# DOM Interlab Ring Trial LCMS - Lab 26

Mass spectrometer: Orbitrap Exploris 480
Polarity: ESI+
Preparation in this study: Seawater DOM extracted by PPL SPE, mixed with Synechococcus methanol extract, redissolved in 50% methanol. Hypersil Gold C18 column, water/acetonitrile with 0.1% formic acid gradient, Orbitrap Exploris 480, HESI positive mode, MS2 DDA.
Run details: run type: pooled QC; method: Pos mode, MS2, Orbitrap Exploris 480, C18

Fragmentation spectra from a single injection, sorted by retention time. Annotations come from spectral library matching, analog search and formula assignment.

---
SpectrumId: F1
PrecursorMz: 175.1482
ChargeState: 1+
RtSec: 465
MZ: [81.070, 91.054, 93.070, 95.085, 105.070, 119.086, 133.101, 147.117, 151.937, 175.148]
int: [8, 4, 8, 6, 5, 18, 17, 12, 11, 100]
assignment: ["C6H9+ (loss of C7H10)", "C7H7+ (loss of C6H12)", "C7H9+ (loss of C6H10)", "C7H11+ (loss of C6H8)", "C8H9+ (loss of C5H10)", "C9H11+ (loss of C4H8)", "C10H13+ (loss of C3H6)", "C11H15+ (loss of C2H4)", null, "C13H19+ precursor"]
Ion formula C13H19+; adduct and structure open. Confidence 1.00.

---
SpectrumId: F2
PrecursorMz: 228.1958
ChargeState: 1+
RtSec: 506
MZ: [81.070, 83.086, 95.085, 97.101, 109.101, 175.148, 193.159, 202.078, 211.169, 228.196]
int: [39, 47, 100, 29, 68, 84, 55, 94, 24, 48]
assignment: ["C6H9+ (loss of C7H17NO2)", "C6H11+ (loss of C7H15NO2)", "C7H11+ (loss of C6H15NO2)", "C7H13+ (loss of C6H13NO2)", "C8H13+ (loss of C5H13NO2)", "C13H19+ (loss of 2 H2O + NH3)", "C13H21O+ (loss of H2O + NH3)", null, "C13H23O2+ (loss of NH3)", "C13H26NO2+ precursor"]
Ion formula C13H26NO2+; adduct and structure open. Confidence 1.00.

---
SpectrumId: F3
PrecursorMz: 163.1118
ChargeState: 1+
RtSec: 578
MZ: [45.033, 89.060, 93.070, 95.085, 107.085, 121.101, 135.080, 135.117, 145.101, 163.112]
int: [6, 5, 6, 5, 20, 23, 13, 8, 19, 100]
assignment: ["C2H5O+ (loss of C9H10)", null, "C7H9+ (loss of C4H6O)", "C7H11+ (loss of C4H4O)", "C8H11+ (loss of C3H4O)", "C9H13+ (loss of C2H2O)", "C9H11O+ (loss of C2H4)", "C10H15+ (loss of CO)", "C11H13+ (loss of H2O)", "C11H15O+ precursor"]
Ion formula C11H15O+; adduct and structure open. Confidence 1.00.

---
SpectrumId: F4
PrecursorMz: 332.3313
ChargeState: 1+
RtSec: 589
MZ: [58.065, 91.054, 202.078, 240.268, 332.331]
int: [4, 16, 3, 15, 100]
assignment: ["C3H8N+", "C7H7+", null, "C16H34N+ (loss of C7H8)", "C23H42N+ precursor"]
[M]+ of C23H42N: Benzyl-dimethyl-tetradecylammonium, CCCCCCCCCCCCCC[N+](C)(C)Cc1ccccc1, or an isomer much like it. Class: Benzene and substituted derivatives. Confidence 0.96.
Chance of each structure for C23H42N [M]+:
  Benzyl-dimethyl-tetradecylammonium, CCCCCCCCCCCCCC[N+](C)(C)Cc1ccccc1: 96%
  other: 4%

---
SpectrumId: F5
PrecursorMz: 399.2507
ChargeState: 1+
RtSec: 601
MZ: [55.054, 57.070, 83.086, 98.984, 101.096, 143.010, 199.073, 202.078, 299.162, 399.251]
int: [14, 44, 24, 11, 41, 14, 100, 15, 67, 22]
assignment: ["C4H7+", "C4H9+", "C6H11+", "H4O4P+", "C6H13O+", "C2H8O5P+", "C6H16O5P+", null, "C12H28O6P+ (loss of C6H12O)", "C18H40O7P+ precursor"]
Tri(butoxyethyl)phosphate, CCCCOCCOP(=O)(OCCOCCCC)OCCOCCCC; C18H39O7P, [M+H]+. No standard was run. Class: Organic phosphoric acids and derivatives. Confidence 0.97.
Chance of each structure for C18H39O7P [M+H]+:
  Tri(butoxyethyl)phosphate, CCCCOCCOP(=O)(OCCOCCCC)OCCOCCCC: 97%
  other: 3%

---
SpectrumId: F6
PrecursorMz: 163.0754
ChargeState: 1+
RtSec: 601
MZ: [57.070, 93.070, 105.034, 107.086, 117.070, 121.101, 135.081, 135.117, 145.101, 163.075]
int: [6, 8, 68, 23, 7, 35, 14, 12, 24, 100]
assignment: [null, "C7H9+ (loss of C3H2O2)", "C7H5O+ (loss of C3H6O)", "C8H11+ (loss of C2O2)", "C9H9+ (loss of CH2O2)", null, "C9H11O+ (loss of CO)", null, null, "C10H11O2+ precursor"]
Ion formula C10H11O2+; adduct and structure open. Confidence 1.00.
Chance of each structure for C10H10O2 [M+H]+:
  Allyl benzoate, C=CCOC(=O)c1ccccc1: 20%
  Benzoylacetone, CC(=O)CC(=O)c1ccccc1: 10%
  cyclopropyl benzoate, O=C(OC1CC1)c1ccccc1: 6%
  other: 64%

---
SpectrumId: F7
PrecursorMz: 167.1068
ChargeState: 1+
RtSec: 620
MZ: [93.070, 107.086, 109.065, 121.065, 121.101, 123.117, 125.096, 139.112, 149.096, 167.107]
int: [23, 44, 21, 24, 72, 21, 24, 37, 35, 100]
assignment: ["C7H9+ (loss of C3H6O2)", "C8H11+ (loss of C2H4O2)", "C7H9O+ (loss of C3H6O)", "C8H9O+ (loss of C2H6O)", "C9H13+ (loss of CH2O2)", "C9H15+ (loss of CO2)", "C8H13O+ (loss of C2H2O)", "C9H15O+ (loss of CO)", "C10H13O+ (loss of H2O)", "C10H15O2+ precursor"]
Ion formula C10H15O2+; adduct and structure open. Confidence 1.00.

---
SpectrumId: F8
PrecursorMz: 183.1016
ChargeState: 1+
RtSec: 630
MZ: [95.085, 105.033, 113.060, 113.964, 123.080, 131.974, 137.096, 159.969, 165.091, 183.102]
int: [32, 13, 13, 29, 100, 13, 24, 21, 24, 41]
assignment: ["C7H11+ (loss of C3H4O3)", "C7H5O+ (loss of C3H10O2)", "C6H9O2+ (loss of C4H6O)", null, null, null, "C9H13O+ (loss of CH2O2)", null, "C10H13O2+ (loss of H2O)", "C10H15O3+ precursor"]
C10H15O3+; most likely C10H14O3 as [M+H]+. No structure assigned. Confidence 0.83.

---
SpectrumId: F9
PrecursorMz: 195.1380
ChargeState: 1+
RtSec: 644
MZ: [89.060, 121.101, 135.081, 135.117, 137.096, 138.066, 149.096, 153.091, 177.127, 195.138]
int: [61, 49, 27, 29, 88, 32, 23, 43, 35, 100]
assignment: [null, "C9H13+ (loss of C3H6O2)", "C9H11O+ (loss of C3H8O)", "C10H15+ (loss of C2H4O2)", "C9H13O+ (loss of C3H6O)", null, "C10H13O+ (loss of C2H6O)", "C9H13O2+ (loss of C3H6)", "C12H17O+ (loss of H2O)", "C12H19O2+ precursor"]
Ion formula C12H19O2+; adduct and structure open. Confidence 1.00.

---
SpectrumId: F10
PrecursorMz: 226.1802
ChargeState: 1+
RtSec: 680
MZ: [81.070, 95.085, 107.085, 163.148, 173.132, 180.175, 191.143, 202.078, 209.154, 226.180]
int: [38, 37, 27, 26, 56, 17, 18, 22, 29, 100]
assignment: ["C6H9+ (loss of C7H15NO2)", "C7H11+ (loss of C6H13NO2)", "C8H11+ (loss of C5H13NO2)", "C12H19+ (loss of CH5NO2)", "C13H17+ (loss of 2 H2O + NH3)", "C12H22N+ (loss of CH2O2)", "C13H19O+ (loss of H2O + NH3)", null, "C13H21O2+ (loss of NH3)", "C13H24NO2+ precursor"]
Ion formula C13H24NO2+; adduct and structure open. Confidence 0.98.

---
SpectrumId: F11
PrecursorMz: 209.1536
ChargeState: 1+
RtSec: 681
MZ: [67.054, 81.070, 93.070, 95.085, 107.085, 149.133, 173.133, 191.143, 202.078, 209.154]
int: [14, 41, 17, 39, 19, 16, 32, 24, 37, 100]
assignment: ["C5H7+ (loss of C8H14O2)", "C6H9+ (loss of C7H12O2)", "C7H9+ (loss of C6H12O2)", "C7H11+ (loss of C6H10O2)", "C8H11+ (loss of C5H10O2)", "C11H17+ (loss of C2H4O2)", "C13H17+ (loss of 2 H2O)", "C13H19O+ (loss of H2O)", null, "C13H21O2+ precursor"]
Ion formula C13H21O2+; adduct and structure open. Confidence 1.00. Possibly an in-source product of F10.

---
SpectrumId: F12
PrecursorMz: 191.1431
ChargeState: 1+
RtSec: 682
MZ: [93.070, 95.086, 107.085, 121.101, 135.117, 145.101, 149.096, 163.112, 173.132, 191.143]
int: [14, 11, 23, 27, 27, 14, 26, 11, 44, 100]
assignment: ["C7H9+ (loss of C6H10O)", "C7H11+ (loss of C6H8O)", "C8H11+ (loss of C5H8O)", "C9H13+ (loss of C4H6O)", "C10H15+ (loss of C3H4O)", "C11H13+ (loss of C2H6O)", "C10H13O+ (loss of C3H6)", "C11H15O+ (loss of C2H4)", "C13H17+ (loss of H2O)", "C13H19O+ precursor"]
Ion formula C13H19O+; adduct and structure open. Confidence 1.00.

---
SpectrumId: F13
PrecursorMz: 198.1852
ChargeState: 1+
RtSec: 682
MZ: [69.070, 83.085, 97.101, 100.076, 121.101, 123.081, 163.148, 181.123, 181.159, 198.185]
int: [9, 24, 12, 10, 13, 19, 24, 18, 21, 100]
assignment: ["C5H9+ (loss of C7H15NO)", "C6H11+ (loss of C6H13NO)", "C7H13+ (loss of C5H11NO)", "C5H10NO+ (loss of C7H14)", "C9H13+ (loss of C3H11NO)", null, "C12H19+ (loss of H2O + NH3)", null, "C12H21O+ (loss of NH3)", "C12H24NO+ precursor"]
Ion formula C12H24NO+; adduct and structure open. Confidence 0.99.

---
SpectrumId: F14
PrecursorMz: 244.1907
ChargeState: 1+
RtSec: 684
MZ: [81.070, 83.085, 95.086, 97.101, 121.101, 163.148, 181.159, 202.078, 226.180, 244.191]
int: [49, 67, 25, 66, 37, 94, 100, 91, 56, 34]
assignment: ["C6H9+ (loss of C7H17NO3)", "C6H11+ (loss of C7H15NO3)", "C7H11+ (loss of C6H15NO3)", "C7H13+ (loss of C6H13NO3)", "C9H13+ (loss of C4H13NO3)", "C12H19+ (loss of CH7NO3)", "C12H21O+ (loss of CH5NO2)", null, "C13H24NO2+ (loss of H2O)", "C13H26NO3+ precursor"]
Ion formula C13H26NO3+; adduct and structure open. Confidence 1.00.

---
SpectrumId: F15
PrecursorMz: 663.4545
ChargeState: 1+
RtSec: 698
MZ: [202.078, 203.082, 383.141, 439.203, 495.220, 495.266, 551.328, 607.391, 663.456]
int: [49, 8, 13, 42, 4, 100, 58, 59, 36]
assignment: [null, null, "C22H24O4P+", "C26H32O4P+", null, "C30H40O4P+ (loss of C12H24)", "C34H48O4P+ (loss of C8H16)", "C38H56O4P+ (loss of C4H8)", "C42H64O4P+ precursor"]
Level 3: C42H63O4P | [M+H]+ | Tris(2,4-di-tert-butylphenyl)phosphate or isomer | CC(C)(C)c1cc(C(C)(C)C)ccc1OP(=O)(Oc1ccc(C(C)(C)C)cc1C(C)(C)C)Oc1ccc(C(C)(C)C)cc1C(C)(C)C. Belongs to Organic acids and derivatives > Organic phosphoric acids and derivatives.

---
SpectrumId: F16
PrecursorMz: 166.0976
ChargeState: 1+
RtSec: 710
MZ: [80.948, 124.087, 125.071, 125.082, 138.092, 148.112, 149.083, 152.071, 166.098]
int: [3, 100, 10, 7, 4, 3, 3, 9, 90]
assignment: [null, "C6H10N3+ (loss of C2H2O)", "C6H9N2O+ (loss of C2H3N)", null, null, null, null, null, "C8H12N3O+ precursor"]
C8H12N3O+; most likely C8H11N3O as [M+H]+. No structure assigned. Class: Organonitrogen compounds. Confidence 0.99.
Chance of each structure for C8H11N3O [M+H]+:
  N-(2,5-dimethylpyrimidin-4-yl)acetamide, CC(=O)Nc1nc(C)ncc1C (in silico): 8%
  N-(2,6-dimethylpyrimidin-4-yl)acetamide, CC(=O)Nc1cc(C)nc(C)n1 (in silico): 6%
  N-(4,6-dimethylpyrimidin-2-yl)acetamide, CC(=O)Nc1nc(C)cc(C)n1: 6%
  other: 80%

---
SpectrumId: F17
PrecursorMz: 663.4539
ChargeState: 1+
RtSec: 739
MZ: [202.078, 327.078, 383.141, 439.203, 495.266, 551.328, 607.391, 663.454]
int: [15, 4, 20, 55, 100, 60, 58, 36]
assignment: [null, null, "C22H24O4P+", "C26H32O4P+", "C30H40O4P+ (loss of C12H24)", "C34H48O4P+ (loss of C8H16)", "C38H56O4P+ (loss of C4H8)", "C42H64O4P+ precursor"]
C42H63O4P, seen as [M+H]+. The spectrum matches Tris(2,4-di-tert-butylphenyl)phosphate, CC(C)(C)c1ccc(OP(=O)(Oc2ccc(C(C)(C)C)cc2C(C)(C)C)Oc2ccc(C(C)(C)C)cc2C(C)(C)C)c(C(C)(C)C)c1 (MSI level 2). Class: Organic acids and derivatives / Organic phosphoric acids and derivatives.

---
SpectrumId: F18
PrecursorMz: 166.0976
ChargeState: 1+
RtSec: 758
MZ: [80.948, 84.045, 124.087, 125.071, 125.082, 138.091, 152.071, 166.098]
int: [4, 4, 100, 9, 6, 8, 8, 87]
assignment: [null, "C4H6NO+ (loss of C4H6N2)", "C6H10N3+ (loss of C2H2O)", "C6H9N2O+ (loss of C2H3N)", null, null, null, "C8H12N3O+ precursor"]
C8H12N3O+; most likely C8H11N3O as [M+H]+. No structure assigned. Class: Organonitrogen compounds. Confidence 0.99.
Chance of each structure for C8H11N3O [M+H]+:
  N-(2,5-dimethylpyrimidin-4-yl)acetamide, CC(=O)Nc1nc(C)ncc1C (in silico): 8%
  N-(2,6-dimethylpyrimidin-4-yl)acetamide, CC(=O)Nc1cc(C)nc(C)n1 (in silico): 6%
  N-(4,6-dimethylpyrimidin-2-yl)acetamide, CC(=O)Nc1nc(C)cc(C)n1: 6%
  other: 80%

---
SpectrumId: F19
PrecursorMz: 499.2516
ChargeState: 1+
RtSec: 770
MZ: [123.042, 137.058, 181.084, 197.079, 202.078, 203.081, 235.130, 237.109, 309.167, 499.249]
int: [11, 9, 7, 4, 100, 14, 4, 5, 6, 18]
Not annotated.

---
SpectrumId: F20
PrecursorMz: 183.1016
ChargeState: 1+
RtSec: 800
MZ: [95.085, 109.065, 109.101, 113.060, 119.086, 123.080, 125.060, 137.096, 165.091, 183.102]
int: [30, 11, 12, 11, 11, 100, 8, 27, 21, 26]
assignment: ["C7H11+ (loss of C3H4O3)", "C7H9O+ (loss of C3H6O2)", "C8H13+ (loss of C2H2O3)", "C6H9O2+ (loss of C4H6O)", "C9H11+ (loss of CH2O2 + H2O)", null, "C7H9O2+ (loss of C3H6O)", "C9H13O+ (loss of CH2O2)", "C10H13O2+ (loss of H2O)", "C10H15O3+ precursor"]
C10H15O3+; most likely C10H14O3 as [M+H]+. No structure assigned. Confidence 0.84.
